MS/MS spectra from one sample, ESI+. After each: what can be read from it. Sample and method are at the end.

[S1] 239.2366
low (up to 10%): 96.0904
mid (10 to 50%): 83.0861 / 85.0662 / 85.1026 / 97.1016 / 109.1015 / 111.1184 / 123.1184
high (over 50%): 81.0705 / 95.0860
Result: The ion is C16H31O+. Class: Fatty Acyls. Estimated probability 1.00. tR 8.5 min.
Fragment ions: 109.1015 = C8H13+; 97.1016 = C7H13+; 95.0860 = C7H11+; 83.0861 = C6H11+; 81.0705 = C6H9+

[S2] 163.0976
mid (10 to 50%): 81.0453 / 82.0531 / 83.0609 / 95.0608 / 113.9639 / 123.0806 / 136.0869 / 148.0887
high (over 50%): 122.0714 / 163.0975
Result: The ion is C8H11N4+. Estimated probability 1.00. tR 8.7 min.
Fragment ions: 163.0975 = C8H11N4+ precursor; 136.0869 = C7H10N3+ (loss of HCN); 122.0714 = C6H8N3+ (loss of C2H3N); 95.0608 = C5H7N2+ (loss of C3H4N2); 83.0609 = C4H7N2+ (loss of C4H4N2); 81.0453 = C4H5N2+ (loss of C4H6N2)

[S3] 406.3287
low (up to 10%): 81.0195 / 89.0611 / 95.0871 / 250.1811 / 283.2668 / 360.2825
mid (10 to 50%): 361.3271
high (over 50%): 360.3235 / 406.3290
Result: C23H45NNaO3+; most likely C23H45NO3 as [M+Na]+. No structure assigned. Another ion of the same compound would help confirm this. Estimated probability 0.92. tR 8.4 min.
Fragment ions: 406.3290 = C23H45NNaO3+ precursor; 360.3235 = C22H43NNaO+ (loss of CH2O2)

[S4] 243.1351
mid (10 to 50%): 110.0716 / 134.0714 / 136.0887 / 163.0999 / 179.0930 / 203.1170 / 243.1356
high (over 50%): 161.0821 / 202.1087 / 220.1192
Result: The ion is C12H15N6+. Another ion of the same compound would help confirm this. Estimated probability 0.97. tR 9.8 min.
Fragment ions: 243.1356 = C12H15N6+ precursor; 203.1170 = C10H13N5+•; 202.1087 = C10H12N5+ (loss of C2H3N); 161.0821 = C8H9N4+ (loss of C4H6N2); 134.0714 = C7H8N3+; 110.0716 = C5H8N3+

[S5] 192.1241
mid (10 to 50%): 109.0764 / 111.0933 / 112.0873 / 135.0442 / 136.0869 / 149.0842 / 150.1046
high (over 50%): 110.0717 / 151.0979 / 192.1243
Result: The ion is C9H14N5+. Estimated probability 0.96. tR 8.9 min.
Fragment ions: 192.1243 = C9H14N5+ precursor; 151.0979 = C7H11N4+ (loss of C2H3N); 136.0869 = C7H10N3+ (loss of C2H4N2); 112.0873 = C5H10N3+ (loss of C4H4N2); 110.0717 = C5H8N3+ (loss of C4H6N2); 109.0764 = C6H9N2+ (loss of C3H5N3)

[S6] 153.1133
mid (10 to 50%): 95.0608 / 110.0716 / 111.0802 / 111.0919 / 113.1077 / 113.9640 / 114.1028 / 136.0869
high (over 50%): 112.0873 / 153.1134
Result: The ion is C7H13N4+. Estimated probability 1.00. tR 7.9 min.
Fragment ions: 153.1134 = C7H13N4+ precursor; 136.0869 = C7H10N3+ (loss of NH3); 114.1028 = C5H12N3+ (loss of C2HN); 113.1077 = C6H13N2+ (loss of CN2); 112.0873 = C5H10N3+ (loss of C2H3N); 111.0919 = C6H11N2+ (loss of CH2N2); 110.0716 = C5H8N3+ (loss of C2H5N); 95.0608 = C5H7N2+ (loss of C2H6N2)

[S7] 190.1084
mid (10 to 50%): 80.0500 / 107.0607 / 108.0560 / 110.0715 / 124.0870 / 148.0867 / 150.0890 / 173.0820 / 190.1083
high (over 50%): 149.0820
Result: The ion is C9H12N5+. Estimated probability 0.97. tR 10.5 min.
Fragment ions: 190.1083 = C9H12N5+ precursor; 173.0820 = C9H9N4+ (loss of NH3); 149.0820 = C7H9N4+ (loss of C2H3N); 148.0867 = C8H10N3+ (loss of CH2N2); 124.0870 = C6H10N3+ (loss of C3H2N2); 110.0715 = C5H8N3+ (loss of C4H4N2); 108.0560 = C5H6N3+ (loss of C4H6N2); 107.0607 = C6H7N2+ (loss of C3H5N3); 80.0500 = C5H6N+

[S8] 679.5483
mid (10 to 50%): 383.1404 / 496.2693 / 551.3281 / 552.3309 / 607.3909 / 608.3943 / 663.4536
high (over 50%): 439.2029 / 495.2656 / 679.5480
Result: No confident match or formula. tR 9.7 min.

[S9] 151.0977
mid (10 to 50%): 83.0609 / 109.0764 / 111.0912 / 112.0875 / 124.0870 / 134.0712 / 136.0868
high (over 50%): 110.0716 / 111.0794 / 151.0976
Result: The ion is C7H11N4+. Estimated probability 0.99. tR 9.8 min.
Fragment ions: 151.0976 = C7H11N4+ precursor; 134.0712 = C7H8N3+ (loss of NH3); 124.0870 = C6H10N3+ (loss of HCN); 112.0875 = C5H10N3+ (loss of C2HN); 111.0912 = C6H11N2+ (loss of CN2); 110.0716 = C5H8N3+ (loss of C2H3N); 109.0764 = C6H9N2+ (loss of CH2N2); 83.0609 = C4H7N2+ (loss of C3H4N2)

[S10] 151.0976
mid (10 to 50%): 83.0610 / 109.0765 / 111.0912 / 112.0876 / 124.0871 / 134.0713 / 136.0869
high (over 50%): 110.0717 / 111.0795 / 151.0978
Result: The ion is C7H11N4+. Estimated probability 0.99. tR 10.2 min.
Fragment ions: 151.0978 = C7H11N4+ precursor; 134.0713 = C7H8N3+ (loss of NH3); 124.0871 = C6H10N3+ (loss of HCN); 112.0876 = C5H10N3+ (loss of C2HN); 111.0912 = C6H11N2+ (loss of CN2); 110.0717 = C5H8N3+ (loss of C2H3N); 109.0765 = C6H9N2+ (loss of CH2N2); 83.0610 = C4H7N2+ (loss of C3H4N2)

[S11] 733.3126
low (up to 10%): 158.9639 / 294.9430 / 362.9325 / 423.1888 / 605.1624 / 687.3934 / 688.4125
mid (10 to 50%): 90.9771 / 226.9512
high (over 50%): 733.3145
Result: No annotation. tR 10.8 min.

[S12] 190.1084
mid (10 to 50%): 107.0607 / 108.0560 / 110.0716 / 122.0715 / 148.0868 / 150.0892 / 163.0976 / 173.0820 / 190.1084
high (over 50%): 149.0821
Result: The ion is C9H12N5+. Estimated probability 0.97. tR 9.6 min.
Fragment ions: 190.1084 = C9H12N5+ precursor; 173.0820 = C9H9N4+ (loss of NH3); 163.0976 = C8H11N4+ (loss of HCN); 149.0821 = C7H9N4+ (loss of C2H3N); 148.0868 = C8H10N3+ (loss of CH2N2); 122.0715 = C6H8N3+ (loss of C3H4N2); 110.0716 = C5H8N3+ (loss of C4H4N2); 108.0560 = C5H6N3+ (loss of C4H6N2); 107.0607 = C6H7N2+ (loss of C3H5N3)

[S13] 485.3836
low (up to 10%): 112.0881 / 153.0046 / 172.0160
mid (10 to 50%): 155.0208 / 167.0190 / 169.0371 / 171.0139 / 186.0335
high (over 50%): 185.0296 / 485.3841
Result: Not annotated. tR 10.6 min.

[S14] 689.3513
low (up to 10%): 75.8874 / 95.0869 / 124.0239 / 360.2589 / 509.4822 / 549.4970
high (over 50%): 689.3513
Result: Not annotated. tR 7.6 min.

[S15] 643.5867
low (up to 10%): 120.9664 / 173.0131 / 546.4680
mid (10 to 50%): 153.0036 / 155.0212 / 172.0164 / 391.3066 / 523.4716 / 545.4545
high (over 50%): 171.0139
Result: Not annotated. tR 9.4 min.

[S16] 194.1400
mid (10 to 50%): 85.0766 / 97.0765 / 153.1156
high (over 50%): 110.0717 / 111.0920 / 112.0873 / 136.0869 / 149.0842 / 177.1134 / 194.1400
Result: The ion is C9H16N5+. Estimated probability 0.99. tR 10.3 min.
Fragment ions: 194.1400 = C9H16N5+ precursor; 136.0869 = C7H10N3+ (loss of C2H6N2); 112.0873 = C5H10N3+ (loss of C4H6N2); 111.0920 = C6H11N2+ (loss of C3H5N3); 110.0717 = C5H8N3+ (loss of C4H8N2); 97.0765 = C5H9N2+ (loss of C4H7N3); 85.0766 = C4H9N2+

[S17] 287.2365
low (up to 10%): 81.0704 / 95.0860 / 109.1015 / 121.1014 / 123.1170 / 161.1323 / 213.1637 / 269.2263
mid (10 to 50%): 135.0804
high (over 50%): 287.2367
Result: The ion is C20H31O+. Estimated probability 1.00. tR 7.9 min.
Fragment ions: 287.2367 = C20H31O+ precursor; 269.2263 = C20H29+ (loss of H2O); 213.1637 = C16H21+ (loss of C4H10O); 161.1323 = C12H17+; 135.0804 = C9H11O+; 123.1170 = C9H15+; 121.1014 = C9H13+; 109.1015 = C8H13+; 95.0860 = C7H11+; 81.0704 = C6H9+

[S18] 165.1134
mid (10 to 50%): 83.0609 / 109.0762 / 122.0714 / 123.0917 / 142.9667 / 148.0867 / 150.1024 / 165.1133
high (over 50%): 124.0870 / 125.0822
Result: The ion is C8H13N4+. Estimated probability 1.00. tR 8.9 min.
Fragment ions: 165.1133 = C8H13N4+ precursor; 148.0867 = C8H10N3+ (loss of NH3); 125.0822 = C5H9N4+ (loss of C3H4); 124.0870 = C6H10N3+ (loss of C2H3N); 123.0917 = C7H11N2+ (loss of CH2N2); 122.0714 = C6H8N3+ (loss of C2H5N); 109.0762 = C6H9N2+ (loss of C2H4N2); 83.0609 = C4H7N2+ (loss of C4H6N2)

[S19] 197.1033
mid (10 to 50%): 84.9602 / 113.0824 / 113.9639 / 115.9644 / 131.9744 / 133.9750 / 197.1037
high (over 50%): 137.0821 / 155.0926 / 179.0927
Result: C8H13N4O2+; most likely C8H12N4O2 as [M+H]+. No structure assigned. Estimated probability 0.92. tR 11.1 min.
Fragment ions: 197.1037 = C8H13N4O2+ precursor; 179.0927 = C8H11N4O+ (loss of H2O); 155.0926 = C6H11N4O+ (loss of C2H2O); 137.0821 = C6H9N4+ (loss of C2H4O2); 113.0824 = C4H9N4+ (loss of C4H4O2)

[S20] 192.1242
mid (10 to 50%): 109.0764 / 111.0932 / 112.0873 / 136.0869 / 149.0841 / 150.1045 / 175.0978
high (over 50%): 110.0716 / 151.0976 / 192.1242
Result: The ion is C9H14N5+. Estimated probability 0.96. tR 9.5 min.
Fragment ions: 192.1242 = C9H14N5+ precursor; 175.0978 = C9H11N4+ (loss of NH3); 151.0976 = C7H11N4+ (loss of C2H3N); 136.0869 = C7H10N3+ (loss of C2H4N2); 112.0873 = C5H10N3+ (loss of C4H4N2); 110.0716 = C5H8N3+ (loss of C4H6N2); 109.0764 = C6H9N2+ (loss of C3H5N3)

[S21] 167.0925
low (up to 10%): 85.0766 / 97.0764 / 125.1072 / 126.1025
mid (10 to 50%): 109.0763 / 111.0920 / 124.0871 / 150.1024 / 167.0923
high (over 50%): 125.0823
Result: The ion is C7H11N4O+. Class: Organonitrogen compounds. Estimated probability 0.92. tR 8.8 min.
Fragment ions: 167.0923 = C7H11N4O+ precursor; 125.0823 = C5H9N4+ (loss of C2H2O); 124.0871 = C6H10N3+ (loss of HNCO); 111.0920 = C6H11N2+ (loss of CN2O); 109.0763 = C6H9N2+ (loss of CH2N2O); 97.0764 = C5H9N2+ (loss of C2H2N2O); 85.0766 = C4H9N2+ (loss of C3H2N2O)

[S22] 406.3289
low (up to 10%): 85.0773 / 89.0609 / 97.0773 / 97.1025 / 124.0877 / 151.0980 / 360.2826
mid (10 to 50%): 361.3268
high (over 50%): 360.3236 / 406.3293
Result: The ion is C23H45NNaO3+. Another ion of the same compound would help confirm this. Estimated probability 0.92. tR 9.0 min.
Fragment ions: 406.3293 = C23H45NNaO3+ precursor; 360.3236 = C22H43NNaO+ (loss of CH2O2)

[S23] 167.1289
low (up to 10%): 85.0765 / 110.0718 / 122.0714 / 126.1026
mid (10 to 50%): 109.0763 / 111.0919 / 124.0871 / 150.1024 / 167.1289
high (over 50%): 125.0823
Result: The ion is C8H15N4+. Estimated probability 1.00. tR 9.0 min.
Fragment ions: 167.1289 = C8H15N4+ precursor; 150.1024 = C8H12N3+ (loss of NH3); 126.1026 = C6H12N3+ (loss of C2H3N); 125.0823 = C5H9N4+ (loss of C3H6); 124.0871 = C6H10N3+ (loss of C2H5N); 122.0714 = C6H8N3+ (loss of C2H7N); 111.0919 = C6H11N2+ (loss of C2H4N2); 110.0718 = C5H8N3+ (loss of C3H7N); 109.0763 = C6H9N2+ (loss of C2H6N2); 85.0765 = C4H9N2+ (loss of C4H6N2)

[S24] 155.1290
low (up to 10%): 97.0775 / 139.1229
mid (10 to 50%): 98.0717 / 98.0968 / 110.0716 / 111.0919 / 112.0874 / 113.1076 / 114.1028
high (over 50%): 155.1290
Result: The ion is C7H15N4+. Estimated probability 0.99. tR 8.5 min.
Fragment ions: 155.1290 = C7H15N4+ precursor; 114.1028 = C5H12N3+ (loss of C2H3N); 113.1076 = C6H13N2+ (loss of CH2N2); 112.0874 = C5H10N3+ (loss of C2H5N); 111.0919 = C6H11N2+ (loss of CH4N2); 110.0716 = C5H8N3+ (loss of C2H7N); 98.0968 = C6H12N+ (loss of CH3N3); 98.0717 = C4H8N3+ (loss of C3H7N)

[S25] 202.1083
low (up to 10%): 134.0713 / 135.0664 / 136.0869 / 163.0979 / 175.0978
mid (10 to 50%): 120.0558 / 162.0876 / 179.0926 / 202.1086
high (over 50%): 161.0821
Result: The ion is C10H12N5+. Estimated probability 0.99. tR 9.6 min.
Fragment ions: 202.1086 = C10H12N5+ precursor; 175.0978 = C9H11N4+ (loss of HCN); 163.0979 = C8H11N4+ (loss of C2HN); 161.0821 = C8H9N4+ (loss of C2H3N); 136.0869 = C7H10N3+ (loss of C3H2N2); 135.0664 = C6H7N4+ (loss of C4H5N); 134.0713 = C7H8N3+ (loss of C3H4N2); 120.0558 = C6H6N3+ (loss of C4H6N2)

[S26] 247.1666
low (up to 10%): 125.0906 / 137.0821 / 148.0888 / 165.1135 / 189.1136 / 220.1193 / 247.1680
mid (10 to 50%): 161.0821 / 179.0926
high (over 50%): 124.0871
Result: The ion is C12H19N6+. Estimated probability 0.97. tR 10.8 min.
Fragment ions: 247.1680 = C12H19N6+ precursor; 161.0821 = C8H9N4+ (loss of C4H10N2); 137.0821 = C6H9N4+; 124.0871 = C6H10N3+

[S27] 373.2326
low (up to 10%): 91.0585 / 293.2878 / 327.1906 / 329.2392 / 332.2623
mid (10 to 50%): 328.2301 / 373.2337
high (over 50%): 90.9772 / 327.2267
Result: Unknown. tR 8.3 min.

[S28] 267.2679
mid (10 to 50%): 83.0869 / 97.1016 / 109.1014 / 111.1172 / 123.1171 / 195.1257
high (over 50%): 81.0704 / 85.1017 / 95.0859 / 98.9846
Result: The ion is C18H35O+. Estimated probability 1.00. tR 9.0 min.
Fragment ions: 123.1171 = C9H15+; 111.1172 = C8H15+; 109.1014 = C8H13+; 97.1016 = C7H13+; 95.0859 = C7H11+; 85.1017 = C6H13+; 81.0704 = C6H9+

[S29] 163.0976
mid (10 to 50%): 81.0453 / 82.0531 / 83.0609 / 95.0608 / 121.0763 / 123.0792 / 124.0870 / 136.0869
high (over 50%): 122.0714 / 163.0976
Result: The ion is C8H11N4+. Estimated probability 1.00. tR 9.6 min.
Fragment ions: 163.0976 = C8H11N4+ precursor; 136.0869 = C7H10N3+ (loss of HCN); 124.0870 = C6H10N3+ (loss of C2HN); 123.0792 = C6H9N3+•; 122.0714 = C6H8N3+ (loss of C2H3N); 121.0763 = C7H9N2+ (loss of CH2N2); 95.0608 = C5H7N2+ (loss of C3H4N2); 83.0609 = C4H7N2+ (loss of C4H4N2); 81.0453 = C4H5N2+ (loss of C4H6N2)

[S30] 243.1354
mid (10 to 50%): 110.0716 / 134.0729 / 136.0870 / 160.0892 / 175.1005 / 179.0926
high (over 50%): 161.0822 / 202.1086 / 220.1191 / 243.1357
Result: The ion is C12H15N6+. Another ion of the same compound would help confirm this. Estimated probability 0.97. tR 10.2 min.
Fragment ions: 243.1357 = C12H15N6+ precursor; 202.1086 = C10H12N5+ (loss of C2H3N); 161.0822 = C8H9N4+ (loss of C4H6N2); 136.0870 = C7H10N3+; 110.0716 = C5H8N3+

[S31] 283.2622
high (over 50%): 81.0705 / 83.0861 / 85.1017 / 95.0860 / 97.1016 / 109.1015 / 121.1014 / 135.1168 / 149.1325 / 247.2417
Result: The ion is C18H35O2+. Estimated probability 1.00. tR 7.9 min.
Fragment ions: 149.1325 = C11H17+; 135.1168 = C10H15+; 121.1014 = C9H13+; 109.1015 = C8H13+; 97.1016 = C7H13+; 95.0860 = C7H11+; 85.1017 = C6H13+; 83.0861 = C6H11+; 81.0705 = C6H9+

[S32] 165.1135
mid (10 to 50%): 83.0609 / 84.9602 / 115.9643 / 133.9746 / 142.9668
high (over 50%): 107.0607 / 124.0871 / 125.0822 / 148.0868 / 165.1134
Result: The ion is C8H13N4+. Estimated probability 0.99. tR 10.9 min.
Fragment ions: 165.1134 = C8H13N4+ precursor; 148.0868 = C8H10N3+ (loss of NH3); 125.0822 = C5H9N4+ (loss of C3H4); 124.0871 = C6H10N3+ (loss of C2H3N); 107.0607 = C6H7N2+ (loss of C2H6N2); 83.0609 = C4H7N2+ (loss of C4H6N2)

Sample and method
Acquired on: Q Exactive
Study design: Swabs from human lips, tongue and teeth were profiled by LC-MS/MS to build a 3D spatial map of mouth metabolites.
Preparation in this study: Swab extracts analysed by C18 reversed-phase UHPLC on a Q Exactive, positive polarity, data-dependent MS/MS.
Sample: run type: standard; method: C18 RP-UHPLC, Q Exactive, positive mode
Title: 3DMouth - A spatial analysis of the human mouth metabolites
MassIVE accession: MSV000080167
